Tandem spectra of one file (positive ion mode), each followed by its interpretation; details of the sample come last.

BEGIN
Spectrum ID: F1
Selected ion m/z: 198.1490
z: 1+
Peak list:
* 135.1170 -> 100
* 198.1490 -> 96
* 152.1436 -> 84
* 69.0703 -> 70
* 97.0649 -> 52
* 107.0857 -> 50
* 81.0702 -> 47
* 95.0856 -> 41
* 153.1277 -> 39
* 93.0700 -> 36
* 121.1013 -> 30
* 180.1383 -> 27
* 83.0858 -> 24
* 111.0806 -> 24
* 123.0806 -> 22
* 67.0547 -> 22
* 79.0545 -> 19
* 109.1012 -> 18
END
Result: Best ion formula, uncertain: C11H20NO2+. Confidence 0.79. Observed at 185 s.
Peaks: m/z 198.1490 C11H20NO2+ (precursor) | m/z 180.1383 C11H18NO+ | m/z 153.1277 C10H17O+ | m/z 152.1436 C10H18N+ | m/z 135.1170 C10H15+ | m/z 123.0806 C8H11O+ | m/z 121.1013 C9H13+ | m/z 111.0806 C7H11O+ | m/z 109.1012 C8H13+ | m/z 107.0857 C8H11+ | m/z 97.0649 C6H9O+ | m/z 95.0856 C7H11+ | m/z 93.0700 C7H9+ | m/z 83.0858 C6H11+ | m/z 81.0702 C6H9+ | m/z 79.0545 C6H7+ | m/z 69.0703 C5H9+ | m/z 67.0547 C5H7+

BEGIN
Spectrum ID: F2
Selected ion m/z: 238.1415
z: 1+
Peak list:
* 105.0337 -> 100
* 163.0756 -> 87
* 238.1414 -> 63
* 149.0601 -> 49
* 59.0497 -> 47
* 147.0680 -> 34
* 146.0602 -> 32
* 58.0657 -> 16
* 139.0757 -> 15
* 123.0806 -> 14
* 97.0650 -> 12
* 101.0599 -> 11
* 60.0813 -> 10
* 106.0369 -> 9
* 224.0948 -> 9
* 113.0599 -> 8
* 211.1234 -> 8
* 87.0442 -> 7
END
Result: Composition C11H21NNaO3+; not identified further. This ion alone may not settle the call. Confidence 0.94. Observed at 186 s.
Peaks: m/z 238.1414 C11H21NNaO3+ (precursor) | m/z 139.0757 C8H11O2+ | m/z 123.0806 C8H11O+ | m/z 113.0599 C6H9O2+ | m/z 105.0337 C7H5O+ | m/z 101.0599 C5H9O2+ | m/z 97.0650 C6H9O+ | m/z 87.0442 C4H7O2+ | m/z 60.0813 C3H10N+ | m/z 59.0497 C3H7O+ | m/z 58.0657 C3H8N+

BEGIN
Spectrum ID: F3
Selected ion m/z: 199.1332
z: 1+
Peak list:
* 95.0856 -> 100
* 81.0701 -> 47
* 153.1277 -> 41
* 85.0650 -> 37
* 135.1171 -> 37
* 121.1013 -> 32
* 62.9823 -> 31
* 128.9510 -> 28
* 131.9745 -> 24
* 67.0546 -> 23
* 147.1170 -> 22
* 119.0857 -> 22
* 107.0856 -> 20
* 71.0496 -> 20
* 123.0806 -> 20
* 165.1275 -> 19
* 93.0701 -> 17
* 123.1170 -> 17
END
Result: Composition C11H19O3+; not identified further. Confidence 0.99. Observed at 191 s.
Peaks: m/z 153.1277 C10H17O+ | m/z 135.1171 C10H15+ | m/z 123.1170 C9H15+ | m/z 123.0806 C8H11O+ | m/z 121.1013 C9H13+ | m/z 119.0857 C9H11+ | m/z 107.0856 C8H11+ | m/z 95.0856 C7H11+ | m/z 93.0701 C7H9+ | m/z 85.0650 C5H9O+ | m/z 81.0701 C6H9+ | m/z 71.0496 C4H7O+ | m/z 67.0546 C5H7+

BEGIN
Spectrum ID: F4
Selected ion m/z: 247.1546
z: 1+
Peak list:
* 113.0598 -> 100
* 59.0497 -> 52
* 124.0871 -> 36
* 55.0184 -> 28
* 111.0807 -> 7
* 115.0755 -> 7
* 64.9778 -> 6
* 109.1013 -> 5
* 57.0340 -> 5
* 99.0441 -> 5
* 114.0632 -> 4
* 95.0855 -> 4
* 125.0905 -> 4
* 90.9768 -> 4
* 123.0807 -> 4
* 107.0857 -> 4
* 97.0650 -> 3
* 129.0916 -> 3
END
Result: C12H23O5+; most likely C12H22O5 as [M+H]+. No structure assigned. Confidence 0.96. Observed at 192 s.
Peaks: m/z 115.0755 C6H11O2+ | m/z 113.0598 C6H9O2+ | m/z 111.0807 C7H11O+ | m/z 109.1013 C8H13+ | m/z 99.0441 C5H7O2+ | m/z 59.0497 C3H7O+ | m/z 57.0340 C3H5O+ | m/z 55.0184 C3H3O+

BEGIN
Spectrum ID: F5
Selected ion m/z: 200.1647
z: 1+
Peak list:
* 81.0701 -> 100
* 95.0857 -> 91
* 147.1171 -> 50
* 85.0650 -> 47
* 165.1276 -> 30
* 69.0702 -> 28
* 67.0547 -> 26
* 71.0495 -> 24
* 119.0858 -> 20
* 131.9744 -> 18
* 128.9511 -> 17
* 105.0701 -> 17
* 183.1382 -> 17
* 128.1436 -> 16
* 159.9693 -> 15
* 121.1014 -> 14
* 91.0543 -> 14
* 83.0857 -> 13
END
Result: Composition C11H22NO2+; not identified further. Confidence 0.96. Observed at 195 s.
Peaks: m/z 183.1382 C11H19O2+ | m/z 165.1276 C11H17O+ | m/z 147.1171 C11H15+ | m/z 121.1014 C9H13+ | m/z 119.0858 C9H11+ | m/z 105.0701 C8H9+ | m/z 95.0857 C7H11+ | m/z 91.0543 C7H7+ | m/z 85.0650 C5H9O+ | m/z 83.0857 C6H11+ | m/z 81.0701 C6H9+ | m/z 71.0495 C4H7O+ | m/z 69.0702 C5H9+ | m/z 67.0547 C5H7+

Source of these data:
MS platform: Q Exactive
This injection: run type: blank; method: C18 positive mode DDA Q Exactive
Dataset: Maternal Infant Mouse Antibiotics
Repository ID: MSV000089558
